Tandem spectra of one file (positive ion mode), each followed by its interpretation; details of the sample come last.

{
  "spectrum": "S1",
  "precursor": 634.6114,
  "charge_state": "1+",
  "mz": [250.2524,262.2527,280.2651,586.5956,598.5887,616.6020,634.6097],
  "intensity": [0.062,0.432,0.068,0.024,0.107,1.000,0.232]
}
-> Ion C41H80NO3+, likely [M+H]+ of C41H79NO3; structure open. RT = 8.3 min.
Annotated peaks: 250.2524: C17H32N+; 262.2527: C18H32N+; 280.2651: C18H34NO+; 616.6020: C41H78NO2+; 634.6097: precursor

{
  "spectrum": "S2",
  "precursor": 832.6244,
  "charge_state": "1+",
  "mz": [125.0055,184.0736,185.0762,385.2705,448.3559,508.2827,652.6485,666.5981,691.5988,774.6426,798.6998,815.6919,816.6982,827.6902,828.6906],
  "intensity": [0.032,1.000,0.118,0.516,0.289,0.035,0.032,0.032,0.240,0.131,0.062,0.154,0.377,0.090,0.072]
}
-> The ion is C49H87NO7P+. RT = 8.3 min.
Annotated peaks: 385.2705: C18H42O6P+

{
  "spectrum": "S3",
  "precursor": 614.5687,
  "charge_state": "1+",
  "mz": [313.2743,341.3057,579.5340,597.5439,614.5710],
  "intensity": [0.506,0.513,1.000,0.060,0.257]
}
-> Lipid: DG 16:0_18:0 (C37H72O5, [M+NH4]+). The spectrum gives chain length, not branching or attachment site. RT = 8.4 min.
Annotated peaks: 313.2743: C19H37O3+; 341.3057: C21H41O3+; 579.5340: C37H71O4+; 597.5439: C37H73O5+; 614.5710: precursor

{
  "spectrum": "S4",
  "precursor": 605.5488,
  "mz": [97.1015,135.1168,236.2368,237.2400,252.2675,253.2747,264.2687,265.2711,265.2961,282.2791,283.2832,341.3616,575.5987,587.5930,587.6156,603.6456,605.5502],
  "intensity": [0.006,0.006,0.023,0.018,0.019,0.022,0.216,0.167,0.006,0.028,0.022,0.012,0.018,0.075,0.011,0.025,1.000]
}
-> Unassigned. RT = 8.5 min

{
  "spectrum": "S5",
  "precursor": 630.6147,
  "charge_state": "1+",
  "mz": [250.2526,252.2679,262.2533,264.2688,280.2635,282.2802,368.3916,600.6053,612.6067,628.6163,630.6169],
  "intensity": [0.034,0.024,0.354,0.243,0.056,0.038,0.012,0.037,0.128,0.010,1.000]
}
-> The ion is C42H80NO2+. RT = 8.5 min.
Annotated peaks: 250.2526: C17H32N+; 252.2679: C17H34N+; 262.2533: C18H32N+; 264.2688: C18H34N+; 280.2635: C18H34NO+; 282.2802: C18H36NO+; 600.6053: C41H78NO+; 612.6067: C42H78NO+; 630.6169: precursor

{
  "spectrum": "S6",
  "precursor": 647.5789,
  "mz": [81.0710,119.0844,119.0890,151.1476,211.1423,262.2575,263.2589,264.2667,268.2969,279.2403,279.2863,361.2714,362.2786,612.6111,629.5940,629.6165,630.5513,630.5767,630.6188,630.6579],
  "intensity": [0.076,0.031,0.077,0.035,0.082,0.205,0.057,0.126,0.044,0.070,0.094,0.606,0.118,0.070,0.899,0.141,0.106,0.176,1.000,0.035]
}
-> No confident match or formula. RT = 8.5 min

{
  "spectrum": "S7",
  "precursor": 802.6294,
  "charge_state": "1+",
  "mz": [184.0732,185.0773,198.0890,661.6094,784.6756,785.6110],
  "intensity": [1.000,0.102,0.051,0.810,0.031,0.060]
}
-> The ion is C45H89NO8P+. RT = 8.5 min.
Annotated peaks: 198.0890: C6H17NO4P+; 785.6110: C45H86O8P+

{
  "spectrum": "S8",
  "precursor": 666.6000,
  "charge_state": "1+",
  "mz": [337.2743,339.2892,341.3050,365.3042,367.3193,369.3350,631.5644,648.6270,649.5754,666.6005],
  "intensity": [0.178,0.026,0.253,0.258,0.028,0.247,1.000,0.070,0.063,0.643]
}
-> DG 38:2, C41H76O5, [M+NH4]+; diacylglycerol by its class-specific fragments. Sum composition; the individual chains are not resolved. RT = 8.5 min.
Annotated peaks: 337.2743: C21H37O3+; 341.3050: C21H41O3+; 365.3042: C23H41O3+; 369.3350: C23H45O3+; 631.5644: C41H75O4+; 649.5754: C41H77O5+; 666.6005: precursor

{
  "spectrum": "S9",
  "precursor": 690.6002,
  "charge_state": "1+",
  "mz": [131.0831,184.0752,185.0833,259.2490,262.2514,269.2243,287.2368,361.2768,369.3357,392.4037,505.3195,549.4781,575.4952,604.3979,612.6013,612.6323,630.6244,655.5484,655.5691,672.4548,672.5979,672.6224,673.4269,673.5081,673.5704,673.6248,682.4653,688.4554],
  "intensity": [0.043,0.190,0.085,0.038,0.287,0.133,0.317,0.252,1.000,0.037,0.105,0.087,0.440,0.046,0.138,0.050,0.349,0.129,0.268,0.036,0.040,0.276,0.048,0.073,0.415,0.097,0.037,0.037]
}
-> The ion is C43H80NO5+. RT = 8.6 min.
Annotated peaks: 287.2368: C20H31O+; 361.2768: C26H35N+•; 369.3357: C23H45O3+; 575.4952: C36H65NO4+•; 655.5691: C43H75O4+

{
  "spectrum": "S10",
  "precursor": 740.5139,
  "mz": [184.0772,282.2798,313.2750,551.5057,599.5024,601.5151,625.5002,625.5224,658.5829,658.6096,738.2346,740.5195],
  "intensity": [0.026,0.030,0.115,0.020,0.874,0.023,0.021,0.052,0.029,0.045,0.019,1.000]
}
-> No annotation. RT = 8.6 min

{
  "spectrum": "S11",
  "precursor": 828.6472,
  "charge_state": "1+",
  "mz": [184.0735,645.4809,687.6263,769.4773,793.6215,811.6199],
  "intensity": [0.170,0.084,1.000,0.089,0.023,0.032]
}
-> The ion is C47H91NO8P+. RT = 8.6 min.
Annotated peaks: 687.6263: C45H83O4+

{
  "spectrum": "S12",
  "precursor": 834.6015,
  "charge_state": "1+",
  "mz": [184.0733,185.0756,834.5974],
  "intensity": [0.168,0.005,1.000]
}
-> [M+H]+ of PC 40:6, C48H84NO8P. RT = 8.6 min

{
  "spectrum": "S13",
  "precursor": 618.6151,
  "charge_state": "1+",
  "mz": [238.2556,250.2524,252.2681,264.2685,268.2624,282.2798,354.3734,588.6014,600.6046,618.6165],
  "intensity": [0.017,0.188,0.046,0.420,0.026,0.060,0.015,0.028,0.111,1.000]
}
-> The ion is C41H80NO2+. RT = 8.7 min.
Annotated peaks: 250.2524: C17H32N+; 252.2681: C17H34N+; 264.2685: C18H34N+; 268.2624: C17H34NO+; 282.2798: C18H36NO+; 618.6165: precursor

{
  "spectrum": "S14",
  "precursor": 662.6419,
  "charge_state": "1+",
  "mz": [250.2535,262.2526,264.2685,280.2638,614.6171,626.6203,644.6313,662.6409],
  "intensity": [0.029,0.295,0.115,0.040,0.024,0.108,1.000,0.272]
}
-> Ion C43H84NO3+, likely [M+H]+ of C43H83NO3; structure open. RT = 8.7 min.
Annotated peaks: 262.2526: C18H32N+; 264.2685: C18H34N+; 280.2638: C18H34NO+; 644.6313: C43H82NO2+; 662.6409: precursor

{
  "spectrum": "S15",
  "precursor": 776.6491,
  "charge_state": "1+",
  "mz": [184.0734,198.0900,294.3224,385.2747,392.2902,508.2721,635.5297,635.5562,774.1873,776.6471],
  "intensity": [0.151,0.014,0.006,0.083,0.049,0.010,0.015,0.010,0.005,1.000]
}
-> Level 3: PC O-36:0 | C44H90NO7P | [M+H]+. RT = 8.7 min.
Annotated peaks: 198.0900: C6H17NO4P+; 385.2747: C25H37O3+; 776.6471: precursor

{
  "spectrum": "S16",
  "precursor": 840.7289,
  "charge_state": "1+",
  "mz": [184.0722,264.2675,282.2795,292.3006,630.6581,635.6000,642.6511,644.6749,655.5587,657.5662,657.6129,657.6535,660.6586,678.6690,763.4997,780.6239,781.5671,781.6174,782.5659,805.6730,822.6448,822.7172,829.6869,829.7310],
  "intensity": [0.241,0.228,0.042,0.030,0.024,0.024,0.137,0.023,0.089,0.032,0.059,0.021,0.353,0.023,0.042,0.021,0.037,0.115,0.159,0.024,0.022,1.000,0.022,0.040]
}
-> Ion C50H98NO8+, likely [M+H]+ of C50H97NO8; structure open. RT = 8.8 min.
Annotated peaks: 264.2675: C18H34N+; 282.2795: C18H36NO+; 660.6586: C48H84+•; 822.7172: C50H96NO7+

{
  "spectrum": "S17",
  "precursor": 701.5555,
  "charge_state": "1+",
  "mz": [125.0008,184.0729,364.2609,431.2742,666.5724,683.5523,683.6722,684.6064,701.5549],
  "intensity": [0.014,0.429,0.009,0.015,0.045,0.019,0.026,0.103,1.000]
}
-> Fragments are those of a sphingomyelin. Mass fits SM 34:2;O2, C39H77N2O6P, as [M+H]+. Sum composition; the individual chains are not resolved. RT = 8.8 min.
Annotated peaks: 683.5523: C39H76N2O5P+; 701.5549: precursor

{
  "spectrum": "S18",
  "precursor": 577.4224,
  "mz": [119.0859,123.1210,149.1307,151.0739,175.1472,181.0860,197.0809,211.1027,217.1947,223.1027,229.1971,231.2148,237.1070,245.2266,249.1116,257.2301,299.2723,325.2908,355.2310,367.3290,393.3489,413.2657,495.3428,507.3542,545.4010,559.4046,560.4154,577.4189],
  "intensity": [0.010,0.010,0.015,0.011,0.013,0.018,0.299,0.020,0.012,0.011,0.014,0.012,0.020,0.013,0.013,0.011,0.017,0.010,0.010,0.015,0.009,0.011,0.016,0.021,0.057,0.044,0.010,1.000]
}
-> No annotation. RT = 8.8 min

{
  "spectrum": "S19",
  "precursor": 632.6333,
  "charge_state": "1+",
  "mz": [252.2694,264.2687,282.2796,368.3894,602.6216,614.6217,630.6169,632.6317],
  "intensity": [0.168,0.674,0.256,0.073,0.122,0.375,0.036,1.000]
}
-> The ion is C42H82NO2+. RT = 8.9 min.
Annotated peaks: 252.2694: C17H34N+; 264.2687: C18H34N+; 282.2796: C18H36NO+; 368.3894: C24H50NO+; 602.6216: C41H80NO+; 614.6217: C42H80NO+; 632.6317: precursor

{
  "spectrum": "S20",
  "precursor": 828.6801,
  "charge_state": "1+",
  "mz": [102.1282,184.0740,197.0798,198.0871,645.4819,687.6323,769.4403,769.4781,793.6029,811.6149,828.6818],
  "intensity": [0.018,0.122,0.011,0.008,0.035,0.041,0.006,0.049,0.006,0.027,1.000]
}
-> ether phosphatidylcholine; PC O-40:2; C48H94NO7P; [M+H]+. Only the total of carbons and double bonds is known. RT = 8.9 min.
Annotated peaks: 102.1282: C6H16N+; 687.6323: C45H83O4+; 828.6818: precursor

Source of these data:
Sample origin: Mus musculus
Enos background: +/+
Health: control
Material: kidney
Genotype: db/m
Project: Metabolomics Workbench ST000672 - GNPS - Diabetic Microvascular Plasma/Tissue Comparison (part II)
